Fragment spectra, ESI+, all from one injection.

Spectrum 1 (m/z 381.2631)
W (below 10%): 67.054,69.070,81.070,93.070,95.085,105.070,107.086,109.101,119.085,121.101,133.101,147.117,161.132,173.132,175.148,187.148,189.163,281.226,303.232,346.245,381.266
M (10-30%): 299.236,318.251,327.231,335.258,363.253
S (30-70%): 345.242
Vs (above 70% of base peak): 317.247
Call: Composition C22H37O5+; not identified further. Retention 385 s.
Assigned peaks: 67.054 = C5H7+; 69.070 = C5H9+; 81.070 = C6H9+; 93.070 = C7H9+; 95.085 = C7H11+; 105.070 = C8H9+; 107.086 = C8H11+; 109.101 = C8H13+; 119.085 = C9H11+; 121.101 = C9H13+; 133.101 = C10H13+; 147.117 = C11H15+; 161.132 = C12H17+; 173.132 = C13H17+; 175.148 = C13H19+; 187.148 = C14H19+; 189.163 = C14H21+; 281.226 = C21H29+; 299.236 = C21H31O+ loss of CH6O4; 303.232 = C20H31O2+ loss of C2H6O3; 317.247 = C21H33O2+ loss of CH2O2 + H2O; 327.231 = C22H31O2+ loss of 3 H2O; 335.258 = C21H35O3+ loss of CH2O2; 345.242 = C22H33O3+ loss of 2 H2O; 363.253 = C22H35O4+ loss of H2O; 381.266 = C22H37O5+ (precursor)

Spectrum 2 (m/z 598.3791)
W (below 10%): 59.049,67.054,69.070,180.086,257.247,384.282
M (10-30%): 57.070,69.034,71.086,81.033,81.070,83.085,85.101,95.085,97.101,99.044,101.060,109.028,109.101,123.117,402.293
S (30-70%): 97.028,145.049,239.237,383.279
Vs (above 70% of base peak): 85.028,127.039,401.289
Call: Likely formula C28H52O12 ([M+NH4]+, ion C28H56NO12+). Retention 392 s.
Assigned peaks: 57.070 = C4H9+; 59.049 = C3H7O+; 67.054 = C5H7+; 69.034 = C4H5O+; 69.070 = C5H9+; 71.086 = C5H11+; 81.033 = C5H5O+; 81.070 = C6H9+; 83.085 = C6H11+; 85.028 = C4H5O2+; 85.101 = C6H13+; 95.085 = C7H11+; 97.028 = C5H5O2+; 97.101 = C7H13+; 99.044 = C5H7O2+; 101.060 = C5H9O2+; 109.028 = C6H5O2+; 109.101 = C8H13+; 123.117 = C9H15+; 127.039 = C6H7O3+; 145.049 = C6H9O4+; 180.086 = C6H14NO5+; 239.237 = C16H31O+; 257.247 = C16H33O2+; 401.289 = C22H41O6+

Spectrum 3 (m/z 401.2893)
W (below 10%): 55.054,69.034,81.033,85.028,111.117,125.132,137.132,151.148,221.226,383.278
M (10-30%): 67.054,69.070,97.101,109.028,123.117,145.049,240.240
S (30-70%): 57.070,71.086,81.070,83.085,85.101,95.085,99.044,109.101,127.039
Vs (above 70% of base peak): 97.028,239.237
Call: Composition C22H41O6+; not identified further. Retention 397 s.
Assigned peaks: 55.054 = C4H7+; 57.070 = C4H9+; 67.054 = C5H7+; 69.034 = C4H5O+; 69.070 = C5H9+; 71.086 = C5H11+; 81.033 = C5H5O+; 81.070 = C6H9+; 83.085 = C6H11+; 85.028 = C4H5O2+; 85.101 = C6H13+; 95.085 = C7H11+; 97.028 = C5H5O2+; 97.101 = C7H13+; 99.044 = C5H7O2+; 109.028 = C6H5O2+; 109.101 = C8H13+; 111.117 = C8H15+; 123.117 = C9H15+; 125.132 = C9H17+; 127.039 = C6H7O3+; 137.132 = C10H17+; 145.049 = C6H9O4+; 151.148 = C11H19+; 221.226 = C16H29+; 239.237 = C16H31O+; 383.278 = C22H39O5+ loss of H2O

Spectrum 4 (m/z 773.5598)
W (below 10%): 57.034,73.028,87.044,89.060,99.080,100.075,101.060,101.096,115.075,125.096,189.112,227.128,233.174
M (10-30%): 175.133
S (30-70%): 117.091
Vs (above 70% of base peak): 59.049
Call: Composition C39H81O14+; not identified further. Likely class: Organooxygen compounds. Retention 387 s.
Assigned peaks: 57.034 = C3H5O+; 59.049 = C3H7O+; 73.028 = C3H5O2+; 89.060 = C4H9O2+; 115.075 = C6H11O2+; 117.091 = C6H13O2+; 175.133 = C9H19O3+

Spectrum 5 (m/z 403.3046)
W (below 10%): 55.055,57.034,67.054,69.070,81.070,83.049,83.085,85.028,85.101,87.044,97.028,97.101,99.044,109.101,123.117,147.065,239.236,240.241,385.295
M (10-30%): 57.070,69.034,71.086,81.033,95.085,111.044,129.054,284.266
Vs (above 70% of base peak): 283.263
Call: Likely formula C22H42O6 ([M+H]+, ion C22H43O6+). Retention 407 s.
Ranked candidates for C22H42O6 [M+H]+: Span 40, CCCCCCCCCCCCCCCC(=O)OCC(O)C1OCC(O)C1O 0.11; other 0.89
Assigned peaks: 57.070 = C4H9+; 69.034 = C4H5O+; 69.070 = C5H9+; 71.086 = C5H11+; 81.033 = C5H5O+; 81.070 = C6H9+; 83.049 = C5H7O+; 83.085 = C6H11+; 85.028 = C4H5O2+; 85.101 = C6H13+; 95.085 = C7H11+; 97.028 = C5H5O2+; 97.101 = C7H13+; 99.044 = C5H7O2+; 109.101 = C8H13+; 111.044 = C6H7O2+; 129.054 = C6H9O3+; 147.065 = C6H11O4+; 239.236 = C16H31O+; 283.263 = C18H35O2+

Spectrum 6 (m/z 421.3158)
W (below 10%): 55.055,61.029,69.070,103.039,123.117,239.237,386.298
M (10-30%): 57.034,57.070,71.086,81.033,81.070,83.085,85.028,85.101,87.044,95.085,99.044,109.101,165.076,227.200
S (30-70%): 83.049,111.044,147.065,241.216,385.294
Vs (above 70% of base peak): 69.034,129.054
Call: Likely formula C22H44O7 ([M+H]+, ion C22H45O7+). Likely class: Fatty Acyls. Retention 422 s.
Ranked candidates for C22H44O7 [M+H]+: 2,3,4,5,6-pentahydroxyhexyl hexadecanoate, CCCCCCCCCCCCCCCC(=O)OCC(O)C(O)C(O)C(O)CO 0.19; CCCCCCCCCCCCCCCC(=O)OC(C(O)CO)C(O)C(O)CO 0.11; other 0.70
Assigned peaks: 55.055 = C4H7+; 57.034 = C3H5O+; 57.070 = C4H9+; 61.029 = C2H5O2+; 69.034 = C4H5O+; 69.070 = C5H9+; 71.086 = C5H11+; 81.033 = C5H5O+; 81.070 = C6H9+; 83.049 = C5H7O+; 83.085 = C6H11+; 85.028 = C4H5O2+; 85.101 = C6H13+; 87.044 = C4H7O2+; 95.085 = C7H11+; 99.044 = C5H7O2+; 103.039 = C4H7O3+; 109.101 = C8H13+; 111.044 = C6H7O2+; 123.117 = C9H15+; 129.054 = C6H9O3+; 147.065 = C6H11O4+; 165.076 = C6H13O5+; 227.200 = C14H27O2+; 239.237 = C16H31O+; 241.216 = C15H29O2+; 385.294 = C22H41O5+ loss of 2 H2O

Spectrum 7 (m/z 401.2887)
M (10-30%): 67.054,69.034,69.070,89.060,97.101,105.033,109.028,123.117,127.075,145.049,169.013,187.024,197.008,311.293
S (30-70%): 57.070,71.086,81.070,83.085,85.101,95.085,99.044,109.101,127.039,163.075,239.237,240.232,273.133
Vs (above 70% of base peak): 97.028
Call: Composition C22H41O6+; not identified further. Retention 429 s.
Assigned peaks: 57.070 = C4H9+; 67.054 = C5H7+; 69.034 = C4H5O+; 69.070 = C5H9+; 71.086 = C5H11+; 81.070 = C6H9+; 83.085 = C6H11+; 85.101 = C6H13+; 95.085 = C7H11+; 97.028 = C5H5O2+; 97.101 = C7H13+; 99.044 = C5H7O2+; 105.033 = C7H5O+; 109.028 = C6H5O2+; 109.101 = C8H13+; 123.117 = C9H15+; 127.039 = C6H7O3+; 127.075 = C7H11O2+; 145.049 = C6H9O4+; 163.075 = C10H11O2+; 239.237 = C16H31O+; 273.133 = C13H21O6+; 311.293 = C20H39O2+ loss of C2H2O4

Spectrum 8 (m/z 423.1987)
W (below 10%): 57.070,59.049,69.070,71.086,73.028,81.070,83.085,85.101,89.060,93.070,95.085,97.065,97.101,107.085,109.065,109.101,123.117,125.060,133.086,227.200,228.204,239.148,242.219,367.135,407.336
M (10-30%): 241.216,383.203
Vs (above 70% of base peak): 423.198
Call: Likely formula C20H32O8 ([M+Na]+, ion C20H32NaO8+). Likely class: Carboxylic acids and derivatives. Another ion of the same compound would help confirm this. Retention 417 s.
Assigned peaks: 57.070 = C4H9+; 59.049 = C3H7O+; 69.070 = C5H9+; 71.086 = C5H11+; 73.028 = C3H5O2+; 81.070 = C6H9+; 83.085 = C6H11+; 85.101 = C6H13+; 89.060 = C4H9O2+; 93.070 = C7H9+; 95.085 = C7H11+; 97.065 = C6H9O+; 97.101 = C7H13+; 107.085 = C8H11+; 109.065 = C7H9O+; 109.101 = C8H13+; 123.117 = C9H15+; 125.060 = C7H9O2+; 133.086 = C6H13O3+; 227.200 = C14H27O2+; 239.148 = C10H23O6+; 241.216 = C15H29O2+; 367.135 = C16H24NaO8+ loss of C4H8; 423.198 = C20H32NaO8+ (precursor)

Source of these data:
Source given for the study: built environment
Mass spectrometer: Q Exactive
Sample metadata: material: whiteboard surface swab; setting: research building; extract: 50% ethanol; surface location: 2nd floor west lounge; method: C18 positive ESI Q Exactive Plus
Study: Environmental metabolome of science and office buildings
Keywords: built environment
Repository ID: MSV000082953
